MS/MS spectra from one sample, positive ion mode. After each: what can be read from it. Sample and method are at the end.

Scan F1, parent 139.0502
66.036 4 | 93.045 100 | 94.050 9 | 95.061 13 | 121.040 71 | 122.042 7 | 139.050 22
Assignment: C6H6N2O2, seen as [M+H]+. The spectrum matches Urocanic acid, n1c[nH]c(C=CC(=O)O)c1 (MSI level 2). Compound class: Azoles. It comes off at 0.3 min.
Peak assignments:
  m/z 139.050 C6H7N2O2+ precursor
  m/z 121.040 C6H5N2O+ loss of H2O
  m/z 95.061 C5H7N2+ loss of CO2
  m/z 93.045 C5H5N2+ loss of CH2O2

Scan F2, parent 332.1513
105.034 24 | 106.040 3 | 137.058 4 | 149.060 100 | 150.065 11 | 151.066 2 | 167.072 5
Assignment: [M+NH4]+ of C18H18O5: Diethylene glycol dibenzoate, O=C(OCCOCCOC(=O)c1ccccc1)c1ccccc1. Likely class: Benzene and substituted derivatives. It comes off at 2.3 min.
Peak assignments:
  m/z 167.072 C9H11O3+ (*OCCOC(=O)c1ccccc1)
  m/z 149.060 C9H9O2+ (*CCOC(=O)c1ccccc1)
  m/z 105.034 C7H5O+ benzoyl
Structure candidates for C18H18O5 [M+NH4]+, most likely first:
  97% Diethylene glycol dibenzoate, O=C(OCCOCCOC(=O)c1ccccc1)c1ccccc1
  3% something else

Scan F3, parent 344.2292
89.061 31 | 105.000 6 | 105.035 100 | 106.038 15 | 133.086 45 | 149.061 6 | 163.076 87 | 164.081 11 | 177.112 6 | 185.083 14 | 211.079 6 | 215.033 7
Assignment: [M+NH4]+ of C14H30O8: heptaethylene glycol, OCCOCCOCCOCCOCCOCCOCCO. It comes off at 2.6 min.
Peak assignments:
  m/z 185.083 C9H13O4+ loss of C5H21NO4
  m/z 177.112 C8H17O4+ (*CCOCCOCCOCCO)
  m/z 163.076 C10H11O2+ loss of C4H23NO6
  m/z 149.061 C9H9O2+ loss of C5H25NO6
  m/z 133.086 C6H13O3+ (*CCOCCOCCO)
  m/z 105.035 C7H5O+
  m/z 89.061 C4H9O2+ (*CCOCCO)
Structure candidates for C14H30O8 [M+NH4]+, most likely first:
  95% heptaethylene glycol, OCCOCCOCCOCCOCCOCCOCCO
  5% something else

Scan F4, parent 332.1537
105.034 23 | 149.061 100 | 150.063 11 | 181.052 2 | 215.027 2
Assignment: [M+NH4]+ of C18H18O5: Diethylene glycol dibenzoate, O=C(OCCOCCOC(=O)c1ccccc1)c1ccccc1. Likely class: Benzene and substituted derivatives. It comes off at 3.2 min.
Peak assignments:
  m/z 149.061 C9H9O2+ (*CCOC(=O)c1ccccc1)
  m/z 105.034 C7H5O+ benzoyl
Structure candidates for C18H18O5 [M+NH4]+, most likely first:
  97% Diethylene glycol dibenzoate, O=C(OCCOCCOC(=O)c1ccccc1)c1ccccc1
  3% something else

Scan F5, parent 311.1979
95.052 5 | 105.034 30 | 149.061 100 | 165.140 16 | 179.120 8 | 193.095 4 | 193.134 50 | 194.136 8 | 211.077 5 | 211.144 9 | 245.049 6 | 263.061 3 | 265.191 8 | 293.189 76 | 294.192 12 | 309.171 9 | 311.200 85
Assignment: C16H27N2O4+; most likely C16H26N2O4 as [M+H]+. No structure assigned. It comes off at 3.3 min.
Peak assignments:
  m/z 311.200 C16H27N2O4+ precursor
  m/z 293.189 C16H25N2O3+ loss of H2O
  m/z 265.191 C15H25N2O2+ loss of CH2O2
  m/z 211.144 C11H19N2O2+ loss of C5H8O2
  m/z 193.134 C11H17N2O+ loss of C5H10O3
  m/z 179.120 C10H15N2O+ loss of C6H12O3
  m/z 165.140 C10H17N2+ loss of C6H10O4
  m/z 149.061 C9H9O2+ loss of C7H18N2O2
  m/z 105.034 C7H5O+

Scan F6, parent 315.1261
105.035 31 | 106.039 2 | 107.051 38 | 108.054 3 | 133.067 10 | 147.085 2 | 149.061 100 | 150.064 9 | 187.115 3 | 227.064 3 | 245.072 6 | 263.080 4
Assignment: [M+H]+ of C18H18O5: Diethylene glycol dibenzoate, O=C(OCCOCCOC(=O)c1ccccc1)c1ccccc1. Likely class: Benzene and substituted derivatives. It comes off at 3.6 min.
Peak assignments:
  m/z 149.061 C9H9O2+ (*CCOC(=O)c1ccccc1)
  m/z 107.051 C7H7O+ (*C(=O)c1ccccc1)
  m/z 105.035 C7H5O+ benzoyl
Structure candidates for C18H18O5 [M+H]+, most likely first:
  91% Diethylene glycol dibenzoate, O=C(OCCOCCOC(=O)c1ccccc1)c1ccccc1
  9% something else

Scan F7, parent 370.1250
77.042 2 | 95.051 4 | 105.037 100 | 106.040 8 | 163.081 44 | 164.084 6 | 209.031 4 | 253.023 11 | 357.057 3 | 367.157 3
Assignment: Formula only (level 4): C16H20FN3O4S, [M+H]+. It comes off at 6.7 min.
Peak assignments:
  m/z 163.081 C7H15O2S+
  m/z 105.037 C4H9OS+

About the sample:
Organism: Homo sapiens
MS platform: maXis
Preparation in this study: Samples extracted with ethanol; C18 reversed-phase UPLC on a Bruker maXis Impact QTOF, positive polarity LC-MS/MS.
Material: skin swab
Method: C18 RP-UPLC maXis Impact positive mode
Clinical group: healthy late preterm infant
Repository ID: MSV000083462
